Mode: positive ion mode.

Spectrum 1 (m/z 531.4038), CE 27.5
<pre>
55.055 / 36.2 (C4H7+)
67.055 / 77.5 (C5H7+)
69.071 / 29.6 (C5H9+)
79.055 / 58.8 (C6H7+)
81.070 / 100.0 (C6H9+)
83.086 / 16.8 (C6H11+)
91.055 / 43.2 (C7H7+)
93.070 / 63.6 (C7H9+)
95.086 / 85.8 (C7H11+)
97.065 / 13.6 (C6H9O+)
105.070 / 31.7 (C8H9+)
107.086 / 27.8 (C8H11+)
109.101 / 23.0 (C8H13+)
119.086 / 31.7 (C9H11+)
121.101 / 23.7 (C9H13+)
131.085 / 15.2 (C10H11+)
133.101 / 22.1 (C10H13+)
135.117 / 21.3 (C10H15+)
145.101 / 13.0 (C11H13+)
161.132 / 29.6 (C12H17+)
253.179 / 24.3 (C15H25O3+)
531.405 / 64.4 (precursor)
</pre>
Ion formula C33H55O5+; adduct and structure open.

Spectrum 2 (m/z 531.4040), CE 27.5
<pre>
55.055 / 31.5 (C4H7+)
67.055 / 77.6 (C5H7+)
69.071 / 27.2 (C5H9+)
79.055 / 45.3 (C6H7+)
81.070 / 75.8 (C6H9+)
83.086 / 15.5 (C6H11+)
91.055 / 31.0 (C7H7+)
93.070 / 51.8 (C7H9+)
95.086 / 96.3 (C7H11+)
105.070 / 22.0 (C8H9+)
107.086 / 27.7 (C8H11+)
109.101 / 27.4 (C8H13+)
119.086 / 30.2 (C9H11+)
121.101 / 20.7 (C9H13+)
131.085 / 15.8 (C10H11+)
133.101 / 19.7 (C10H13+)
135.117 / 14.5 (C10H15+)
145.101 / 11.9 (C11H13+)
147.117 / 9.8 (C11H15+)
149.132 / 9.4 (C11H17+)
161.132 / 16.5 (C12H17+)
531.404 / 100.0 (precursor)
</pre>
Ion formula C33H55O5+; adduct and structure open.

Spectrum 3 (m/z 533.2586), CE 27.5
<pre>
57.034 / 7.5 (C3H5O+)
61.029 / 10.9 (C2H5O2+)
69.034 / 30.4 (C4H5O+)
69.071 / 10.1 (C5H9+)
73.029 / 5.3 (C3H5O2+)
81.034 / 13.0 (C5H5O+)
85.029 / 100.0 (C4H5O2+)
95.050 / 8.0 (C6H7O+)
97.029 / 34.6 (C5H5O2+)
99.044 / 6.4 (C5H7O2+)
107.086 / 5.3 (C8H11+)
109.029 / 11.4 (C6H5O2+)
123.080 / 19.5 (C8H11O+)
127.039 / 28.7 (C6H7O3+)
135.080 / 26.8 (C9H11O+)
145.049 / 42.2 (C6H9O4+)
165.127 / 22.4 (C11H17O+)
191.143 / 87.6 (C13H19O+)
193.159 / 11.1 (C13H21O+)
209.153 / 15.4 (C13H21O2+)
371.206 / 11.0 (C19H31O7+)
533.259 / 25.5 (precursor)
</pre>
Ion formula C25H41O12+; adduct and structure open.

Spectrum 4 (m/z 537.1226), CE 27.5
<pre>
67.019 / 4.8 (C4H3O+)
69.034 / 4.0 (C4H5O+)
85.029 / 5.9 (C4H5O2+)
127.039 / 5.2 (C6H7O3+)
135.044 / 4.8 (C8H7O2+)
153.018 / 72.7 (C7H5O4+)
163.039 / 27.7 (C9H7O3+)
166.086 / 7.7
171.029 / 43.9 (C7H7O5+)
179.034 / 5.3 (C9H7O4+)
289.070 / 100.0 (C15H13O6+)
</pre>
Ion formula C24H25O14+; adduct and structure open.

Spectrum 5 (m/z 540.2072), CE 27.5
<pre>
55.019 / 16.4 (C3H3O+)
69.034 / 36.7 (C4H5O+)
81.034 / 40.1 (C5H5O+)
85.029 / 100.0 (C4H5O2+)
87.008 / 37.7 (C3H3O3+)
97.029 / 34.3 (C5H5O2+)
99.044 / 16.3 (C5H7O2+)
105.019 / 24.9 (C3H5O4+)
107.049 / 22.1 (C7H7O+)
109.029 / 37.4 (C6H5O2+)
121.065 / 68.6 (C8H9O+)
127.039 / 67.4 (C6H7O3+)
145.049 / 29.6 (C6H9O4+)
145.065 / 25.3 (C10H9O+)
159.029 / 22.3 (C6H7O5+)
181.086 / 28.6 (C10H13O3+)
243.101 / 27.9 (C15H15O3+)
275.127 / 64.1 (C16H19O4+)
299.127 / 43.3 (C18H19O4+)
317.138 / 21.2 (C18H21O5+)
341.138 / 22.4 (C20H21O5+)
365.138 / 18.7 (C22H21O5+)
</pre>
C25H34NO12+; most likely C25H30O12 as [M+NH4]+. No structure assigned.

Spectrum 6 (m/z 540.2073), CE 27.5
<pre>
55.019 / 8.9 (C3H3O+)
69.034 / 42.2 (C4H5O+)
81.034 / 33.8 (C5H5O+)
85.029 / 87.7 (C4H5O2+)
87.008 / 27.7 (C3H3O3+)
91.055 / 9.3 (C7H7+)
97.029 / 23.9 (C5H5O2+)
99.044 / 13.4 (C5H7O2+)
105.019 / 22.8 (C3H5O4+)
105.070 / 14.2 (C8H9+)
109.029 / 35.1 (C6H5O2+)
127.039 / 69.8 (C6H7O3+)
129.018 / 7.7 (C5H5O4+)
133.065 / 25.0 (C9H9O+)
137.060 / 9.1 (C8H9O2+)
145.049 / 28.3 (C6H9O4+)
159.029 / 18.7 (C6H7O5+)
231.050 / 17.5 (C9H11O7+)
257.117 / 100.0 (C16H17O3+)
281.117 / 9.3 (C18H17O3+)
299.128 / 11.4 (C18H19O4+)
508.210 / 10.5
</pre>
C25H34NO12+; most likely C25H30O12 as [M+NH4]+. No structure assigned.

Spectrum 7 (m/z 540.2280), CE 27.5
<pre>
67.055 / 8.2 (C5H7+)
69.034 / 6.9 (C4H5O+)
70.066 / 8.0
79.055 / 13.1 (C6H7+)
81.034 / 5.6 (C5H5O+)
81.071 / 6.6 (C6H9+)
85.029 / 24.4 (C4H5O2+)
91.055 / 9.0 (C7H7+)
97.029 / 13.2 (C5H5O2+)
107.086 / 47.3 (C8H11+)
117.070 / 5.7 (C9H9+)
121.065 / 6.0 (C8H9O+)
125.096 / 5.5 (C8H13O+)
127.039 / 8.1 (C6H7O3+)
135.080 / 69.5 (C9H11O+)
145.049 / 9.5 (C6H9O4+)
163.075 / 100.0 (C10H11O2+)
164.071 / 6.5 (C9H10NO2+)
181.086 / 74.7 (C10H13O3+)
199.096 / 51.8 (C10H15O4+)
472.141 / 6.5
490.156 / 11.8
</pre>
Ion formula C22H38NO14+; adduct and structure open.

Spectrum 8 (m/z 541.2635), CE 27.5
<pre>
67.055 / 24.1 (C5H7+)
69.034 / 32.3 (C4H5O+)
81.034 / 24.5 (C5H5O+)
81.071 / 36.6 (C6H9+)
85.029 / 46.0 (C4H5O2+)
85.065 / 35.1 (C5H9O+)
93.070 / 26.1 (C7H9+)
95.086 / 28.1 (C7H11+)
107.086 / 26.6 (C8H11+)
109.101 / 49.3 (C8H13+)
119.086 / 27.5 (C9H11+)
121.101 / 30.8 (C9H13+)
127.039 / 31.2 (C6H7O3+)
133.101 / 24.7 (C10H13+)
137.096 / 27.1 (C9H13O+)
139.112 / 100.0 (C9H15O+)
145.101 / 24.9 (C11H13+)
155.106 / 41.7 (C9H15O2+)
173.132 / 25.8 (C13H17+)
257.189 / 35.1 (C18H25O+)
275.200 / 74.0 (C18H27O2+)
293.211 / 63.2 (C18H29O3+)
</pre>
Ion formula C27H41O11+; adduct and structure open.

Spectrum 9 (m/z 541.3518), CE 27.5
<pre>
55.055 / 24.0 (C4H7+)
67.055 / 34.7 (C5H7+)
69.071 / 18.3 (C5H9+)
79.055 / 33.5 (C6H7+)
81.034 / 27.8 (C5H5O+)
81.070 / 31.3 (C6H9+)
83.086 / 17.6 (C6H11+)
91.055 / 31.6 (C7H7+)
93.070 / 22.8 (C7H9+)
95.049 / 16.6 (C6H7O+)
95.086 / 21.7 (C7H11+)
105.070 / 24.7 (C8H9+)
107.086 / 17.5 (C8H11+)
109.101 / 14.6 (C8H13+)
119.086 / 21.9 (C9H11+)
129.070 / 13.1 (C10H9+)
131.085 / 22.3 (C10H11+)
143.085 / 14.1 (C11H11+)
145.101 / 16.7 (C11H13+)
157.101 / 17.2 (C12H13+)
275.201 / 20.6 (C18H27O2+)
541.352 / 100.0 (precursor)
</pre>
Ion formula C33H49O6+; adduct and structure open.

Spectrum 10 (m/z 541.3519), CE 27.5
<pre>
55.055 / 27.9 (C4H7+)
67.055 / 61.8 (C5H7+)
69.071 / 43.6 (C5H9+)
79.055 / 57.1 (C6H7+)
81.034 / 100.0 (C5H5O+)
81.070 / 59.5 (C6H9+)
83.086 / 22.5 (C6H11+)
91.055 / 79.1 (C7H7+)
93.070 / 44.2 (C7H9+)
95.050 / 42.3 (C6H7O+)
95.086 / 37.0 (C7H11+)
105.070 / 84.3 (C8H9+)
107.049 / 29.1 (C7H7O+)
107.086 / 22.1 (C8H11+)
117.070 / 24.4 (C9H9+)
119.086 / 51.7 (C9H11+)
131.085 / 35.5 (C10H11+)
133.101 / 45.2 (C10H13+)
145.101 / 23.8 (C11H13+)
179.143 / 20.3 (C12H19O+)
275.200 / 86.6 (C18H27O2+)
541.352 / 81.5 (precursor)
</pre>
Ion formula C33H49O6+; adduct and structure open.

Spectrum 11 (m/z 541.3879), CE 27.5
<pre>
55.055 / 11.3 (C4H7+)
67.055 / 25.9 (C5H7+)
69.071 / 10.0 (C5H9+)
79.055 / 25.1 (C6H7+)
81.070 / 23.9 (C6H9+)
91.055 / 24.8 (C7H7+)
93.070 / 25.3 (C7H9+)
95.086 / 16.6 (C7H11+)
105.070 / 18.2 (C8H9+)
107.086 / 11.7 (C8H11+)
119.086 / 14.1 (C9H11+)
129.070 / 10.9 (C10H9+)
131.085 / 15.4 (C10H11+)
143.085 / 14.9 (C11H11+)
145.101 / 14.8 (C11H13+)
157.101 / 12.2 (C12H13+)
169.101 / 10.7 (C13H13+)
171.117 / 12.6 (C13H15+)
183.117 / 8.7 (C14H15+)
449.341 / 13.8 (C31H45O2+)
523.378 / 11.4 (C34H51O4+)
541.388 / 100.0 (precursor)
</pre>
Ion formula C34H53O5+; adduct and structure open.

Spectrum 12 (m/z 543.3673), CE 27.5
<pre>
55.055 / 13.9 (C4H7+)
67.055 / 23.4 (C5H7+)
69.071 / 9.6 (C5H9+)
79.055 / 19.5 (C6H7+)
81.070 / 21.2 (C6H9+)
83.086 / 8.7 (C6H11+)
91.055 / 16.7 (C7H7+)
93.070 / 17.6 (C7H9+)
95.086 / 13.4 (C7H11+)
105.070 / 14.5 (C8H9+)
107.086 / 11.0 (C8H11+)
109.101 / 8.8 (C8H13+)
117.070 / 11.5 (C9H9+)
119.086 / 12.0 (C9H11+)
129.070 / 9.5 (C10H9+)
131.086 / 17.9 (C10H11+)
143.085 / 10.8 (C11H11+)
145.101 / 11.7 (C11H13+)
157.101 / 9.4 (C12H13+)
451.320 / 9.7 (C30H43O3+)
525.357 / 19.3 (C33H49O5+)
543.367 / 100.0 (precursor)
</pre>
Ion formula C33H51O6+; adduct and structure open.

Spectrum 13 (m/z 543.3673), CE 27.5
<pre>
55.055 / 22.1 (C4H7+)
67.055 / 34.2 (C5H7+)
69.071 / 15.1 (C5H9+)
79.055 / 26.9 (C6H7+)
81.070 / 37.7 (C6H9+)
91.055 / 24.8 (C7H7+)
93.070 / 24.9 (C7H9+)
95.086 / 18.1 (C7H11+)
97.101 / 11.7 (C7H13+)
105.070 / 21.3 (C8H9+)
107.086 / 16.9 (C8H11+)
117.070 / 13.5 (C9H9+)
119.086 / 19.4 (C9H11+)
131.085 / 19.7 (C10H11+)
133.101 / 13.1 (C10H13+)
143.085 / 12.6 (C11H11+)
145.101 / 17.8 (C11H13+)
157.101 / 11.1 (C12H13+)
159.117 / 12.7 (C12H15+)
451.320 / 13.4 (C30H43O3+)
525.356 / 29.9 (C33H49O5+)
543.367 / 100.0 (precursor)
</pre>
Ion formula C33H51O6+; adduct and structure open.

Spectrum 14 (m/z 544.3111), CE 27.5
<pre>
69.034 / 49.3 (C4H5O+)
70.041 / 87.2
81.034 / 45.7 (C5H5O+)
81.070 / 31.2 (C6H9+)
85.029 / 100.0 (C4H5O2+)
93.070 / 32.5 (C7H9+)
95.086 / 33.8 (C7H11+)
97.029 / 38.1 (C5H5O2+)
105.070 / 32.0 (C8H9+)
107.086 / 47.8 (C8H11+)
109.028 / 37.8 (C6H5O2+)
109.101 / 30.0 (C8H13+)
119.085 / 31.6 (C9H11+)
121.101 / 44.9 (C9H13+)
127.039 / 68.0 (C6H7O3+)
133.101 / 58.9 (C10H13+)
135.117 / 43.4 (C10H15+)
145.049 / 36.8 (C6H9O4+)
159.117 / 31.7 (C12H15+)
173.132 / 37.5 (C13H17+)
243.211 / 48.4 (C18H27+)
261.221 / 51.8 (C18H29O+)
</pre>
C27H46NO10+; most likely C27H42O10 as [M+NH4]+. No structure assigned.

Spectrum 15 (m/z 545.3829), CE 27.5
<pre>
55.055 / 28.3 (C4H7+)
67.055 / 56.1 (C5H7+)
69.071 / 17.5 (C5H9+)
79.055 / 39.8 (C6H7+)
81.034 / 22.5 (C5H5O+)
81.070 / 53.9 (C6H9+)
83.086 / 19.2 (C6H11+)
91.055 / 34.4 (C7H7+)
93.070 / 39.3 (C7H9+)
95.050 / 17.7 (C6H7O+)
95.086 / 36.0 (C7H11+)
105.070 / 30.3 (C8H9+)
107.086 / 23.8 (C8H11+)
109.101 / 22.8 (C8H13+)
119.086 / 25.9 (C9H11+)
121.101 / 19.3 (C9H13+)
131.085 / 23.2 (C10H11+)
133.101 / 17.6 (C10H13+)
267.159 / 18.5 (C15H23O4+)
301.252 / 18.5 (C21H33O+)
527.372 / 58.8 (C33H51O5+)
545.383 / 100.0 (precursor)
</pre>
Ion formula C33H53O6+; adduct and structure open.

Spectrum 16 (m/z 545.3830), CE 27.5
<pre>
55.055 / 35.8 (C4H7+)
67.055 / 78.4 (C5H7+)
69.071 / 20.5 (C5H9+)
79.055 / 72.1 (C6H7+)
81.034 / 41.5 (C5H5O+)
81.070 / 69.8 (C6H9+)
83.086 / 26.9 (C6H11+)
85.029 / 21.0 (C4H5O2+)
91.055 / 58.1 (C7H7+)
93.070 / 62.2 (C7H9+)
95.050 / 27.1 (C6H7O+)
95.086 / 46.9 (C7H11+)
105.070 / 47.6 (C8H9+)
107.086 / 30.9 (C8H11+)
119.086 / 34.9 (C9H11+)
121.101 / 29.6 (C9H13+)
131.085 / 24.5 (C10H11+)
133.101 / 25.1 (C10H13+)
193.122 / 45.2 (C12H17O2+)
211.132 / 44.3 (C12H19O3+)
527.373 / 29.8 (C33H51O5+)
545.383 / 100.0 (precursor)
</pre>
Ion formula C33H53O6+; adduct and structure open.

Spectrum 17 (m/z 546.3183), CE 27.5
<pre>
55.055 / 6.8 (C4H7+)
67.055 / 10.0 (C5H7+)
69.071 / 9.3 (C5H9+)
79.055 / 6.0 (C6H7+)
81.070 / 14.6 (C6H9+)
91.055 / 6.5 (C7H7+)
93.070 / 10.4 (C7H9+)
95.086 / 9.3 (C7H11+)
105.070 / 8.9 (C8H9+)
107.086 / 9.8 (C8H11+)
109.065 / 7.9 (C7H9O+)
119.086 / 10.6 (C9H11+)
123.080 / 15.5 (C8H11O+)
133.101 / 9.7 (C10H13+)
135.081 / 7.9 (C9H11O+)
175.148 / 6.9 (C13H19+)
179.143 / 22.0 (C12H19O+)
289.216 / 7.3 (C19H29O2+)
331.262 / 14.1 (C22H35O2+)
349.274 / 7.2 (C22H37O3+)
387.289 / 6.2 (C25H39O3+)
405.299 / 100.0 (C25H41O4+)
</pre>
Ion formula C27H49NO8P+; adduct and structure open.

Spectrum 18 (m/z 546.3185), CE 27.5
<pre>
55.055 / 9.4 (C4H7+)
67.055 / 18.0 (C5H7+)
69.071 / 8.4 (C5H9+)
79.055 / 14.5 (C6H7+)
81.070 / 22.4 (C6H9+)
91.055 / 12.6 (C7H7+)
93.070 / 14.0 (C7H9+)
95.086 / 16.4 (C7H11+)
105.070 / 13.0 (C8H9+)
107.086 / 9.8 (C8H11+)
119.086 / 12.5 (C9H11+)
121.101 / 8.3 (C9H13+)
123.080 / 13.4 (C8H11O+)
133.101 / 10.0 (C10H13+)
135.080 / 8.2 (C9H11O+)
145.101 / 8.2 (C11H13+)
147.117 / 8.2 (C11H15+)
175.148 / 7.2 (C13H19+)
179.143 / 23.2 (C12H19O+)
331.263 / 11.4 (C22H35O2+)
405.299 / 100.0 (C25H41O4+)
528.374 / 10.9
</pre>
Ion formula C27H49NO8P+; adduct and structure open.

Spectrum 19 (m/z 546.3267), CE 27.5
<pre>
55.055 / 24.3 (C4H7+)
67.055 / 28.3 (C5H7+)
69.071 / 17.1 (C5H9+)
70.066 / 22.8
79.055 / 19.7 (C6H7+)
81.071 / 29.5 (C6H9+)
85.029 / 13.3 (C4H5O2+)
91.054 / 23.3 (C7H7+)
93.070 / 16.8 (C7H9+)
95.049 / 18.1 (C6H7O+)
95.086 / 20.8 (C7H11+)
105.070 / 19.1 (C8H9+)
107.085 / 15.9 (C8H11+)
109.101 / 13.5 (C8H13+)
117.070 / 14.0 (C9H9+)
119.085 / 22.0 (C9H11+)
228.960 / 14.7
275.200 / 37.8 (C18H27O2+)
349.237 / 100.0 (C21H33O4+)
500.181 / 15.1
</pre>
Ion formula C27H48NO10+; adduct and structure open.

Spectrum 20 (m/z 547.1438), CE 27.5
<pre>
107.049 / 82.9 (C7H7O+)
193.049 / 42.4 (C10H9O4+)
299.091 / 100.0 (C17H15O5+)
</pre>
C26H27O13+; most likely C26H26O13 as [M+H]+. No structure assigned.

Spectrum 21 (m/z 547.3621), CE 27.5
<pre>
55.055 / 19.0 (C4H7+)
67.055 / 74.4 (C5H7+)
69.071 / 21.4 (C5H9+)
79.055 / 40.5 (C6H7+)
81.070 / 67.4 (C6H9+)
91.055 / 80.1 (C7H7+)
93.070 / 49.6 (C7H9+)
95.086 / 27.4 (C7H11+)
105.070 / 85.6 (C8H9+)
107.086 / 52.4 (C8H11+)
109.101 / 62.3 (C8H13+)
119.086 / 47.0 (C9H11+)
131.086 / 20.5 (C10H11+)
133.101 / 100.0 (C10H13+)
147.117 / 39.9 (C11H15+)
151.112 / 43.3 (C10H15O+)
161.132 / 27.6 (C12H17+)
241.194 / 26.2 (C18H25+)
253.143 / 69.8 (C14H21O4+)
259.205 / 65.4 (C18H27O+)
271.154 / 46.3 (C14H23O5+)
333.242 / 33.1 (C21H33O3+)
</pre>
Ion formula C32H51O7+; adduct and structure open.

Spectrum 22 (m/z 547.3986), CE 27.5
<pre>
55.055 / 32.3 (C4H7+)
67.055 / 68.1 (C5H7+)
69.071 / 28.4 (C5H9+)
79.055 / 51.9 (C6H7+)
81.070 / 100.0 (C6H9+)
91.055 / 63.8 (C7H7+)
93.070 / 68.9 (C7H9+)
95.086 / 84.2 (C7H11+)
105.070 / 64.9 (C8H9+)
107.086 / 35.9 (C8H11+)
119.086 / 72.5 (C9H11+)
121.101 / 25.5 (C9H13+)
131.085 / 24.8 (C10H11+)
133.101 / 50.5 (C10H13+)
135.117 / 28.3 (C10H15+)
147.117 / 34.2 (C11H15+)
161.132 / 57.3 (C12H17+)
241.195 / 35.0 (C18H25+)
259.206 / 57.2 (C18H27O+)
271.190 / 35.5 (C15H27O4+)
333.242 / 38.3 (C21H33O3+)
529.390 / 21.5 (C33H53O5+)
</pre>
Best ion formula, uncertain: C33H55O6+.

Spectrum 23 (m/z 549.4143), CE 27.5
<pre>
55.055 / 41.3 (C4H7+)
67.055 / 90.0 (C5H7+)
69.071 / 50.5 (C5H9+)
79.055 / 43.6 (C6H7+)
81.034 / 55.9 (C5H5O+)
81.070 / 86.8 (C6H9+)
83.086 / 39.9 (C6H11+)
85.029 / 24.5 (C4H5O2+)
91.055 / 44.5 (C7H7+)
93.070 / 45.4 (C7H9+)
95.049 / 21.6 (C6H7O+)
95.086 / 58.6 (C7H11+)
105.070 / 48.1 (C8H9+)
107.086 / 34.7 (C8H11+)
109.101 / 53.7 (C8H13+)
119.085 / 22.0 (C9H11+)
121.101 / 20.2 (C9H13+)
133.101 / 51.0 (C10H13+)
193.122 / 55.3 (C12H17O2+)
211.132 / 51.7 (C12H19O3+)
253.143 / 44.4 (C14H21O4+)
549.414 / 100.0 (precursor)
</pre>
Ion formula C33H57O6+; adduct and structure open.

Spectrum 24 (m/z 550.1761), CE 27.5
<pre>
69.034 / 4.0 (C4H5O+)
85.029 / 15.5 (C4H5O2+)
135.044 / 10.6 (C8H7O2+)
139.039 / 4.1 (C7H7O3+)
145.028 / 7.1 (C9H5O2+)
147.044 / 4.2 (C9H7O2+)
153.054 / 100.0 (C8H9O3+)
163.039 / 97.2 (C9H7O3+)
181.050 / 4.5 (C9H9O4+)
195.065 / 45.4 (C10H11O4+)
203.034 / 48.7 (C11H7O4+)
205.049 / 6.1 (C11H9O4+)
215.034 / 7.9 (C12H7O4+)
231.028 / 6.5 (C12H7O5+)
233.044 / 5.8 (C12H9O5+)
261.039 / 6.9 (C13H9O6+)
279.049 / 14.0 (C13H11O7+)
291.049 / 13.9 (C14H11O7+)
321.060 / 9.9
339.071 / 52.8 (C15H15O9+)
371.095 / 4.2
</pre>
Ion formula C22H32NO15+; adduct and structure open.

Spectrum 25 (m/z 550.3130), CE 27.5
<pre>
60.082 / 6.6 (C3H10N+)
86.097 / 32.2 (C5H12N+)
104.107 / 4.9 (C5H14NO+)
125.000 / 22.3 (C2H6O4P+)
184.073 / 100.0 (C5H15NO4P+)
</pre>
Ion formula C26H49NO9P+; adduct and structure open.

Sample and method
Organism listed for the study: Dioscorea bulbifera
Mass spectrometer: Q Exactive
Study: Reference metabolome of Dioscorea bulbifera, several tissues, redundant spectra removed
